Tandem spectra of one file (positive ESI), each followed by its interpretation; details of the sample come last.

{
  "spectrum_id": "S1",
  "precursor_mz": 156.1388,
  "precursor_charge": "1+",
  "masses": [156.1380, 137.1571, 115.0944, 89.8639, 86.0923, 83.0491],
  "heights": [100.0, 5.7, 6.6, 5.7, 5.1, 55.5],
  "annotation": ["C9H18NO+ precursor", "", "", "", "", "C5H7O+ loss of C4H11N"]
}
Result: Composition C9H18NO+; not identified further. (p = 1.00). Observed at 0.7 min.

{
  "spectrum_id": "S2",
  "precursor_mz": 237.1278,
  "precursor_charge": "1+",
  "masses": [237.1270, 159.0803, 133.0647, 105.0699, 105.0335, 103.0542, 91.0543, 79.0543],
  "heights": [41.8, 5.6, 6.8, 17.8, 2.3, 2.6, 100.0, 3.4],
  "annotation": ["C17H17O+ precursor", "C11H11O+ loss of C6H6", "C9H9O+", "C8H9+", "", "", "C7H7+", ""]
}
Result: Composition C17H17O+; not identified further. (p = 1.00). Observed at 0.5 min.

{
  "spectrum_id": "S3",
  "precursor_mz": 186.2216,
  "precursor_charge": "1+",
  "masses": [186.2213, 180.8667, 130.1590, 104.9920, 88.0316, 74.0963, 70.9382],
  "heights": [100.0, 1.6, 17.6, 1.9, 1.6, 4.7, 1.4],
  "annotation": ["C12H28N+ precursor", "", "C8H20N+ loss of C4H8", "", "", "C4H12N+", ""]
}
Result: Composition C12H28N+; not identified further. Likely class: Organonitrogen compounds. (p = 1.00). Observed at 1.1 min.

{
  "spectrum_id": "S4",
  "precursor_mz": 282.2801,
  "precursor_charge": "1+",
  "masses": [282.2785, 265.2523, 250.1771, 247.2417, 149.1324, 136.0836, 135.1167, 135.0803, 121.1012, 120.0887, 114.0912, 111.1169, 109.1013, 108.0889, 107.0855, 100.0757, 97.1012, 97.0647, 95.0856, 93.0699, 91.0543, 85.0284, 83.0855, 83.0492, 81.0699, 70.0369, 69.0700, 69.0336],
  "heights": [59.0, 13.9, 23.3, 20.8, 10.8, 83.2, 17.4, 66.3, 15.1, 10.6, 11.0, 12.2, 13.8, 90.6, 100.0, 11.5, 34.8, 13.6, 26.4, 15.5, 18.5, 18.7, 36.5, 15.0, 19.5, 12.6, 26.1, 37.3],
  "annotation": ["C18H36NO+ precursor", "C18H33O+ loss of NH3", "", "C18H31+ loss of H2O + NH3", "C11H17+", "", "C10H15+", "", "C9H13+", "", "C6H12NO+", "C8H15+", "C8H13+", "", "C8H11+", "C5H10NO+", "C7H13+", "C6H9O+", "C7H11+", "C7H9+", "C7H7+", "", "C6H11+", "C5H7O+", "C6H9+", "", "C5H9+", "C4H5O+"]
}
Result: Composition C18H36NO+; not identified further. May be an in-source fragment. (p = 0.95). Observed at 0.6 min.

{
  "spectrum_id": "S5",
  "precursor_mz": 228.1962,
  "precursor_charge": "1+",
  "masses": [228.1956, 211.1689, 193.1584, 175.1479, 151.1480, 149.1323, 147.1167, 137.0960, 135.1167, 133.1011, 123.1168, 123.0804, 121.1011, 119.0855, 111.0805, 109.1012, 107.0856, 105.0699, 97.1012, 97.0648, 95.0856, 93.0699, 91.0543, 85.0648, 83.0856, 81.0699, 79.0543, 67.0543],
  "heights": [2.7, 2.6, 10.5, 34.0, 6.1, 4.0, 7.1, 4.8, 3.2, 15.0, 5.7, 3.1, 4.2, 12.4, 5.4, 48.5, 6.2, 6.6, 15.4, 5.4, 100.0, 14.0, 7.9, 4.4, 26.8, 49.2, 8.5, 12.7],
  "annotation": ["C13H26NO2+ precursor", "", "C13H21O+ loss of H2O + NH3", "C13H19+ loss of 2 H2O + NH3", "C11H19+ loss of C2H7NO2", "C11H17+ loss of C2H9NO2", "C11H15+ loss of C2H11NO2", "", "", "C10H13+ loss of C3H13NO2", "C9H15+", "", "C9H13+", "C9H11+", "C7H11O+", "C8H13+", "C8H11+", "C8H9+", "C7H13+", "C6H9O+", "C7H11+", "C7H9+", "C7H7+", "C5H9O+", "C6H11+", "C6H9+", "C6H7+", "C5H7+"]
}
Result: Composition C13H26NO2+; not identified further. Likely class: Fatty Acyls. (p = 1.00). Observed at 0.5 min.

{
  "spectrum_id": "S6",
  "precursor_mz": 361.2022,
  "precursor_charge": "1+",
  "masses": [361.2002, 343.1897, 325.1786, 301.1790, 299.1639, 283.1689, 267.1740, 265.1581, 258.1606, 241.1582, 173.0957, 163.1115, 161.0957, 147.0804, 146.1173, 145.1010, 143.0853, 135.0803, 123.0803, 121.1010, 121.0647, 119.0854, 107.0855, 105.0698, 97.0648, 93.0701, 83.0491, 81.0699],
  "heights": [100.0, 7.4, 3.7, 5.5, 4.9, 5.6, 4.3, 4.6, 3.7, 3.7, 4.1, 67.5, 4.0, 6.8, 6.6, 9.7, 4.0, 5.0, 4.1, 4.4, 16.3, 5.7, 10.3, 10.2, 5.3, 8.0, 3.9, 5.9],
  "annotation": ["C21H29O5+ precursor", "C21H27O4+ loss of H2O", "C21H25O3+ loss of 2 H2O", "C19H25O3+ from *C1(O)CCC2C3CCC4=CC(=O)CCC4(C)C3C(=O)CC21C", "C19H23O3+ loss of C2H6O2", "C19H23O2+ loss of C2H6O3", "C19H23O+ loss of C2H6O4", "C19H21O+ loss of C2H8O4", "", "C17H21O+", "C12H13O+", "C11H15O+", "C11H13O+", "C10H11O+", "", "C11H13+", "C11H11+", "C9H11O+", "C8H11O+", "C9H13+", "C8H9O+", "C9H11+", "C8H11+", "C8H9+", "C6H9O+", "C7H9+", "C5H7O+", "C6H9+"]
}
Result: Cortisone, C21H28O5, [M+H]+, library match (level 2). SMILES C1CC(=O)C=C2CCC3C(C(=O)CC4(C)C3CCC4(O)C(=O)CO)C12C Regioisomers cannot be ruled out by MS2. (Steroids and steroid derivatives). Observed at 0.6 min.

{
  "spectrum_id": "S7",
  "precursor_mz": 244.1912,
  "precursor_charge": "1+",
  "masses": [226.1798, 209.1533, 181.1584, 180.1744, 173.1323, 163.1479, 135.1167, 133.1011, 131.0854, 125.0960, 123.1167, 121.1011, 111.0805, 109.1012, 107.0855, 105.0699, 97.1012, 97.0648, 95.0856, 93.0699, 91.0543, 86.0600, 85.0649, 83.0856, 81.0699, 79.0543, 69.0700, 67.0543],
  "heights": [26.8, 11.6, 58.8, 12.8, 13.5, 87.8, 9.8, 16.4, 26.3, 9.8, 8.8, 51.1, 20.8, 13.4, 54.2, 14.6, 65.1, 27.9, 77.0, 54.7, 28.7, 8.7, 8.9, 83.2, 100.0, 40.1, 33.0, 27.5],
  "annotation": ["C13H24NO2+ loss of H2O", "C13H21O2+ loss of H2O + NH3", "C12H21O+ loss of CH5NO2", "C12H22N+ loss of CH2O2 + H2O", "C13H17+ loss of H9NO3", "C12H19+ loss of CH7NO3", "C10H15+", "C10H13+", "C10H11+", "C8H13O+", "C9H15+", "C9H13+", "C7H11O+", "C8H13+", "C8H11+", "C8H9+", "C7H13+", "C6H9O+", "C7H11+", "C7H9+", "C7H7+", "C4H8NO+", "C5H9O+", "C6H11+", "C6H9+", "C6H7+", "C5H9+", "C5H7+"]
}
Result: Composition C13H26NO3+; not identified further. (p = 1.00). Observed at 0.5 min.
Ranked candidates for C13H25NO3 [M+H]+: 13-amino-13-oxotridecanoic acid, NC(=O)CCCCCCCCCCCC(=O)O (in silico) 0.13; something else 0.87

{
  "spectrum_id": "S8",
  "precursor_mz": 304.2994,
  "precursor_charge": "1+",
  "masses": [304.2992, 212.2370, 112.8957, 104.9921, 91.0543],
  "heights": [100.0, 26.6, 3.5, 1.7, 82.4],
  "annotation": ["C21H38N+ precursor", "C14H30N+ loss of C7H8", "", "", "C7H7+"]
}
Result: Benzododecinium, CCCCCCCCCCCC[N+](C)(C)Cc1ccccc1 or a close isomer (C21H38N, [M]+). Likely class: Benzene and substituted derivatives. (p = 0.97). Observed at 0.9 min.
Ranked candidates for C21H38N [M]+: Benzododecinium, CCCCCCCCCCCC[N+](C)(C)Cc1ccccc1 0.97; something else 0.03

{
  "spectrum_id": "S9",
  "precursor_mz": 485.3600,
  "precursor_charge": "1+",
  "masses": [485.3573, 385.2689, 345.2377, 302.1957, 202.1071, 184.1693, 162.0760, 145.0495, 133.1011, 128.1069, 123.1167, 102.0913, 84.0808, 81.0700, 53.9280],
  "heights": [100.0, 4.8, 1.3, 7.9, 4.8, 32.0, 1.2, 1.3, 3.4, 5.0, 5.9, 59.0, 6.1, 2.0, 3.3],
  "annotation": ["C26H49N2O6+ precursor", "C20H37N2O5+", "", "C15H28NO5+", "C9H16NO4+", "C11H22NO+", "", "", "C10H13+", "C7H14NO+", "C9H15+", "C5H12NO+", "C5H10N+", "", ""]
}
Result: Ion C26H49N2O6+, likely [M+H]+ of C26H48N2O6; structure open. Likely class: Piperidines. (p = 0.97). Observed at 0.6 min.
Ranked candidates for C26H48N2O6 [M+H]+: CC1(C)CC(OC(=O)CCC(=O)OC2CC(C)(C)N(CCO)C(C)(C)C2)CC(C)(C)N1CCO 0.49; CCON1C(C)(C)CC(OC(=O)CCC(=O)OC2CC(C)(C)N(OCC)C(C)(C)C2)CC1(C)C 0.05; something else 0.46

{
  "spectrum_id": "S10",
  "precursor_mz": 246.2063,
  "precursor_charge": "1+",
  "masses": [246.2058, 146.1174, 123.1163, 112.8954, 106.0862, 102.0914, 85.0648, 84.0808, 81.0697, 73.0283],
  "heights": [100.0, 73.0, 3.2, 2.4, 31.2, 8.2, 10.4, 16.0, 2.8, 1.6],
  "annotation": ["C13H28NO3+ precursor", "C7H16NO2+", "C9H15+", "", "C4H12NO2+", "C5H12NO+", "C5H9O+", "C5H10N+", "C6H9+", ""]
}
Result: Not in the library, but it fragments like 4-Hydroxy-1-(2-hydroxyethyl)-2,2,6,6-tetramethylpiperidine (CC1(C)CC(O)CC(C)(C)N1CCO) offset by +44.0262 = +C2H4O. Likely C13H27NO3, observed as [M+H]+. The scaffold is a hypothesis. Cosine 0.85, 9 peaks. Observed at 1.3 min.

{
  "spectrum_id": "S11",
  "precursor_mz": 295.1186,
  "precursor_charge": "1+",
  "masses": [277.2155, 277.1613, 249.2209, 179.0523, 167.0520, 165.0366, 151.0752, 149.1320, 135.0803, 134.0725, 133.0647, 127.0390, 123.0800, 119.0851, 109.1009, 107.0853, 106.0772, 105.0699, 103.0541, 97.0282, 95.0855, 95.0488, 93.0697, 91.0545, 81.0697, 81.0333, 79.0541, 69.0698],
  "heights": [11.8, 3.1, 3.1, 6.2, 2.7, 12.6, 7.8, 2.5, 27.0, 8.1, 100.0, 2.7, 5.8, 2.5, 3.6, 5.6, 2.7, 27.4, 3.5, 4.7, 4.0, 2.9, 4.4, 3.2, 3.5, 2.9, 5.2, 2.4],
  "annotation": ["", "", "", "", "", "", "C9H11O2+", "", "C9H11O+", "", "C9H9O+", "", "C8H11O+", "", "", "C8H11+", "", "C8H9+", "", "C5H5O2+", "C7H11+", "", "C7H9+", "", "", "", "C6H7+", ""]
}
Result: Composition C15H19O6+; not identified further. (p = 0.98). Observed at 0.6 min.

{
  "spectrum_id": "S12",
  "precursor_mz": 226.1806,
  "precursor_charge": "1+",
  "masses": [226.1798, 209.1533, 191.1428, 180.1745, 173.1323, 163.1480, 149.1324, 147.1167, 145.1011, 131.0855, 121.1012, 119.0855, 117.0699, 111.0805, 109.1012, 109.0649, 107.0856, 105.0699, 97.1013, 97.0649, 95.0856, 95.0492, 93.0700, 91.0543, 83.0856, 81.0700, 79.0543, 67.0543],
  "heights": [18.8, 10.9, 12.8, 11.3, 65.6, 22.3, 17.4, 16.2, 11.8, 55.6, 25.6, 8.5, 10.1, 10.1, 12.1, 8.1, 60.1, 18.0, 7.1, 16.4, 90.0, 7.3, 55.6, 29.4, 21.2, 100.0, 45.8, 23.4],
  "annotation": ["C13H24NO2+ precursor", "C13H21O2+ loss of NH3", "C13H19O+ loss of H2O + NH3", "C12H22N+ loss of CH2O2", "C13H17+ loss of 2 H2O + NH3", "C12H19+ loss of CH5NO2", "C11H17+ loss of C2H7NO2", "C11H15+ loss of C2H9NO2", "C11H13+ loss of C2H11NO2", "C10H11+ loss of C3H13NO2", "C9H13+", "C9H11+", "C9H9+", "C7H11O+", "C8H13+", "", "C8H11+", "C8H9+", "C7H13+", "C6H9O+", "C7H11+", "", "C7H9+", "C7H7+", "C6H11+", "C6H9+", "C6H7+", ""]
}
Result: Level 3: related to the [M+H-H2O]+ ion of Brassylic acid, O=C(O)CCCCCCCCCCCC(=O)O, with +HN -O (-0.9840 Da). Ion formula C13H24NO2+. Suggests O replaced by NH (such as acid to amide). The formula is firmer than the structure. Possibly an in-source product of S7. Observed at 0.5 min.

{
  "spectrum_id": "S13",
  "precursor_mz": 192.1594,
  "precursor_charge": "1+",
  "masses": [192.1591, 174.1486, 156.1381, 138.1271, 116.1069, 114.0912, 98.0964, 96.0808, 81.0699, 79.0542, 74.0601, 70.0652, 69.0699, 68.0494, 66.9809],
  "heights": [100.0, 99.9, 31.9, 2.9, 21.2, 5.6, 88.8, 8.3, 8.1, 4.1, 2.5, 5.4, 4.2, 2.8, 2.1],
  "annotation": ["C9H22NO3+ precursor", "C9H20NO2+ loss of H2O", "C9H18NO+ loss of 2 H2O", "C9H16N+ loss of 3 H2O", "C6H14NO+ loss of C3H8O2", "C6H12NO+ loss of C3H10O2", "C6H12N+ loss of C3H10O3", "C6H10N+ loss of C3H12O3", "C6H9+", "", "", "", "", "", ""]
}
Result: C9H21NO3, seen as [M+H]+. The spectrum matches Triisopropanolamine, C(C)(O)CN(CC(C)O)CC(C)O (MSI level 2). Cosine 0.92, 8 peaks. Observed at 0.9 min.

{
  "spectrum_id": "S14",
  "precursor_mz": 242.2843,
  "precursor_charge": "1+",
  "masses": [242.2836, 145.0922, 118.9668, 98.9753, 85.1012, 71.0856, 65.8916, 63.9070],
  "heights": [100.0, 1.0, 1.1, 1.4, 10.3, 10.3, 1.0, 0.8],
  "annotation": ["C16H36N+ precursor", "", "", "", "C6H13+", "C5H11+", "", ""]
}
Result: Composition C16H36N+; not identified further. Likely class: Organonitrogen compounds. (p = 1.00). Observed at 1.0 min.

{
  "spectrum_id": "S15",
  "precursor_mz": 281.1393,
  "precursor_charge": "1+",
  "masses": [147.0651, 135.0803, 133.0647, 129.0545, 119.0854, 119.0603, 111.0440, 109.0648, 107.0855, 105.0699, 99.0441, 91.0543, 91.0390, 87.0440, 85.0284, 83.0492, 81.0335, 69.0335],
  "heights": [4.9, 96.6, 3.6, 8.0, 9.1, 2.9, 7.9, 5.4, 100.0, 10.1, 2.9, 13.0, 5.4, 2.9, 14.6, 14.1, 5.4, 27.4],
  "annotation": ["C6H11O4+", "C9H11O+", "", "C6H9O3+", "C9H11+", "", "C6H7O2+", "C7H9O+", "C8H11+", "C8H9+", "", "C7H7+", "C3H7O3+", "", "C4H5O2+", "C5H7O+", "C5H5O+", "C4H5O+"]
}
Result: Composition C15H21O5+; not identified further. (p = 1.00). Observed at 0.6 min.
Ranked candidates for C15H22O6 [M+H-H2O]+: Cc1ccc(C2OC(CO)C(O)C(C(O)CO)O2)cc1C 0.27; Cc1ccc(C2OCC(O)C(C(O)C(O)CO)O2)cc1C 0.09; Cc1ccc(C2OCC(O)C(C(O)C(O)CO)O2)c(C)c1 0.07; something else 0.57

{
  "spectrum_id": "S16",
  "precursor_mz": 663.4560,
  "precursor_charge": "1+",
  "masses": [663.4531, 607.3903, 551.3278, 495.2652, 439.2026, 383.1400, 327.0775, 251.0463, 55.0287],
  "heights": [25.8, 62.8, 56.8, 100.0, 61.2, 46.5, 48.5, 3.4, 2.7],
  "annotation": ["C42H64O4P+ precursor", "C38H56O4P+ loss of C4H8", "C34H48O4P+", "C30H40O4P+", "C26H32O4P+", "C22H24O4P+", "", "", ""]
}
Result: Tentative: Tris(2,4-di-tert-butylphenyl)phosphate (C42H63O4P, [M+H]+), CC(C)(C)c1ccc(OP(=O)(Oc2ccc(C(C)(C)C)cc2C(C)(C)C)Oc2ccc(C(C)(C)C)cc2C(C)(C)C)c(C(C)(C)C)c1, or a close isomer. Belongs to Organic acids and derivatives / Organic phosphoric acids and derivatives. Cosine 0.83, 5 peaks. Observed at 0.8 min.

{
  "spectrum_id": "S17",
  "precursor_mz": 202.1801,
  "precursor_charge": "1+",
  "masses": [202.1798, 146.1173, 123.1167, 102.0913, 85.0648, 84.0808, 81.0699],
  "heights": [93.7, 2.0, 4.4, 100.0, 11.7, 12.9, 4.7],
  "annotation": ["C11H24NO2+ precursor", "C7H16NO2+ loss of C4H8", "C9H15+ loss of C2H9NO2", "C5H12NO+", "C5H9O+", "C5H10N+ tetrahydropyridinium (piperidine type)", "C6H9+"]
}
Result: Neutral formula C11H23NO2 ([M+H]+); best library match 4-Hydroxy-1-(2-hydroxyethyl)-2,2,6,6-tetramethylpiperidine, SMILES CC1(C)CC(O)CC(C)(C)N1CCO. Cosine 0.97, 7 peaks. Observed at 1.4 min.

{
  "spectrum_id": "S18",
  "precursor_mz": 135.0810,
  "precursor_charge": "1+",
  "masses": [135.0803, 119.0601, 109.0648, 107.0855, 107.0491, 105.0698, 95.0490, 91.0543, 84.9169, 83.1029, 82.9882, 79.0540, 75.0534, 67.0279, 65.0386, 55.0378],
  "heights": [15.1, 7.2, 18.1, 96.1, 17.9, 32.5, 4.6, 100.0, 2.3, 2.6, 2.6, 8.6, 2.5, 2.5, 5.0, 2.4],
  "annotation": ["C9H11O+ precursor", "", "C7H9O+ loss of C2H2", "C8H11+ loss of CO", "C7H7O+ loss of C2H4", "C8H9+ loss of CH2O", "C6H7O+ loss of C3H4", "C7H7+ loss of C2H4O", "", "", "", "C6H7+ loss of C3H4O", "", "", "C5H5+ loss of C4H6O", ""]
}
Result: Ion C9H11O+, likely [M+H]+ of C9H10O; structure open. Likely class: Benzene and substituted derivatives. (p = 0.95). Observed at 0.6 min.
Ranked candidates for C9H10O [M+H]+: 3,4-Dimethylbenzaldehyde, Cc1ccc(C=O)cc1C 0.10; 2,4-Dimethylbenzaldehyde, Cc1ccc(C=O)c(C)c1 0.10; something else 0.80

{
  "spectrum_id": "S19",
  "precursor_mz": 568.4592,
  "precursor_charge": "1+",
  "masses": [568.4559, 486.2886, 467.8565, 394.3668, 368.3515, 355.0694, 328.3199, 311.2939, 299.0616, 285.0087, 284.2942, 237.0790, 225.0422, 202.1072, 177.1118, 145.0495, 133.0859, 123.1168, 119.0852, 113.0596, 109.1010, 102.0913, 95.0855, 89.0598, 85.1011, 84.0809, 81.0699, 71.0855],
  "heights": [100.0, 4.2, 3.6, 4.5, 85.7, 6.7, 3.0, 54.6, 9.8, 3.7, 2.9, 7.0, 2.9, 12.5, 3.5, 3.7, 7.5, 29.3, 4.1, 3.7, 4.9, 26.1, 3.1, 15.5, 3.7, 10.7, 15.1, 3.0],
  "annotation": ["C33H62NO6+ precursor", "", "", "C25H48NO2+", "C23H46NO2+", "", "", "C20H39O2+", "", "", "", "", "", "C9H16NO4+", "", "C6H9O4+", "", "C9H15+", "C9H11+", "C6H9O2+", "C8H13+", "C5H12NO+", "", "", "C6H13+", "C5H10N+", "C6H9+", ""]
}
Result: Ion C33H62NO6+, likely [M+H]+ of C33H61NO6; structure open. Likely class: Fatty Acyls. (p = 0.93). Observed at 0.5 min.
Ranked candidates for C33H61NO6 [M+H]+: CCCCCCCCCCCCCCCCCC(=O)OCCN1C(C)(C)CC(OC(=O)CCC(=O)O)CC1(C)C (in silico) 0.22; something else 0.78

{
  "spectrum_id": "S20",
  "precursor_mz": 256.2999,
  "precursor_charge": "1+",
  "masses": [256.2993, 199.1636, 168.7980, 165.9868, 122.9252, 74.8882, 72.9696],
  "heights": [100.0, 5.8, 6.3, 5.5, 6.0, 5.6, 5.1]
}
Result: No annotation. Observed at 1.1 min.

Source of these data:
Acquired on: Thermo Fusion
Material: metabolite standards
Run type: standard
Method: positive ion mode
Project: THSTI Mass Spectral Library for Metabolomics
